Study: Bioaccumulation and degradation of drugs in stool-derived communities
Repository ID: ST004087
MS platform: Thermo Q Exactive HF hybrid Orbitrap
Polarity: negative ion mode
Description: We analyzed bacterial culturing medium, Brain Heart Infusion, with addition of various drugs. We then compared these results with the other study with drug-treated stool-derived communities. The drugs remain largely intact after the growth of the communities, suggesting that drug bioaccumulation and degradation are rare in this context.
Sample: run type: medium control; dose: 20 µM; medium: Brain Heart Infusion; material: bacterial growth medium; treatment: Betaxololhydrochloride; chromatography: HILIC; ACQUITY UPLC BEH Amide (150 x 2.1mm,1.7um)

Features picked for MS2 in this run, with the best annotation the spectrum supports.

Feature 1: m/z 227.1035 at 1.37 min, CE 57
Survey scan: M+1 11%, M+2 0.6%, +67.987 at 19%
pk 70.0289 2
pk 81.0209 2
pk 97.0399 4 C4H5N2O-
pk 98.0238 7 C4H4NO2-
pk 124.0272 2
pk 126.0429 7
pk 138.0918 4 C8H12NO- (C2H3NO3 lost)
pk 140.1071 4 C8H14NO- (C2HNO3 lost)
pk 165.1030 3
pk 166.0867 3
pk 183.1133 87 C9H15N2O2- (CO2 lost)
pk 227.1035 100 precursor
-> Composition C10H15N2O4-; not identified further. Likely class: Carboxylic acids and derivatives. May be an in-source fragment.

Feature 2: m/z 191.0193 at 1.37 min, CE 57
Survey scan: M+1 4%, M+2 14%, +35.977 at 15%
pk 57.0335 10 C3H5O-
pk 85.0286 26 C4H5O2-
pk 87.0079 44 C3H3O3-
pk 87.9244 19
pk 102.9480 90
pk 111.0079 100 C5H3O3- (CH4O4 lost)
pk 113.8551 4
pk 123.9456 6
pk 129.0187 9 C5H5O4- (CH2O3 lost)
pk 146.9377 30
pk 191.0187 23 precursor
-> [M-H]- of Citric acid (C6H8O7); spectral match. OC(=O)CC(O)(CC(=O)O)C(=O)O. Class: Organic acids and derivatives > Carboxylic acids and derivatives.

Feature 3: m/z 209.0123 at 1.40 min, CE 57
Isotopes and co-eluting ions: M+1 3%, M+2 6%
pk 80.9159 5
pk 80.9643 100 HO3S-
pk 209.0121 23 precursor
-> Composition C6H9O6S-; not identified further.

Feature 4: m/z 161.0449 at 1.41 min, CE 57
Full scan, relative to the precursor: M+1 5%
pk 71.0127 2
pk 73.0283 4
pk 87.0079 100 C3H3O3- (C3H6O2 lost)
pk 99.0445 12 C5H7O2- (CH2O3 lost)
pk 101.0234 3
pk 116.9285 2
pk 161.0441 8 precursor
-> Composition C6H9O5-; not identified further.

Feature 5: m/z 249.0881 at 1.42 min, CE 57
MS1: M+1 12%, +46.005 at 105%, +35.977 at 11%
pk 83.0237 4 C3H3N2O-
pk 99.0189 14 C3H3N2O2-
pk 107.0830 4
pk 110.0115 5
pk 111.0188 11 C4H3N2O2-
pk 113.0349 40 C4H5N2O2-
pk 114.1072 5
pk 119.0495 24 C8H7O-
pk 219.0771 100 C11H11N2O3- (CH2O lost)
pk 228.9891 6
pk 249.0890 6 precursor
-> Composition C12H13N2O4-; not identified further. Likely class: Carboxylic acids and derivatives.

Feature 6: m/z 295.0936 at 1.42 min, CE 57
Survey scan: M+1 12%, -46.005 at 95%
pk 65.9647 22
pk 78.9180 29
pk 84.0085 22 C3H2NO2-
pk 113.0346 45 C4H5N2O2-
pk 219.0774 100 C11H11N2O3- (C2H4O3 lost)
pk 227.1039 22
pk 249.0884 60 C12H13N2O4- (CH2O2 lost)
pk 263.2674 22
-> Composition C13H15N2O6-; not identified further.

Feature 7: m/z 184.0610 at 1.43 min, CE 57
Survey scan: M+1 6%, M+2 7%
pk 70.0287 11 C3H4NO-
pk 83.0493 10 C5H7O-
pk 84.0446 14 C4H6NO-
pk 96.0448 28 C5H6NO- (C3H4O3 lost)
pk 136.0402 13 C7H6NO2- (CH4O2 lost)
pk 140.0709 100 C7H10NO2- (CO2 lost)
pk 184.0610 95 precursor
-> Ion C8H10NO4-, likely [M-H]- of C8H11NO4; structure open.

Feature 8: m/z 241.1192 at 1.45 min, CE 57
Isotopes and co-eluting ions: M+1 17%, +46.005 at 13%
pk 82.0288 16 C4H4NO-
pk 92.0589 5
pk 112.0393 6 C5H6NO2-
pk 133.9541 5
pk 141.1027 8 C7H13N2O-
pk 150.9141 8
pk 163.8203 6
pk 197.1289 47 C10H17N2O2- (CO2 lost)
pk 241.1192 100 precursor
-> Composition C11H17N2O4-; not identified further. Likely class: Carboxylic acids and derivatives.
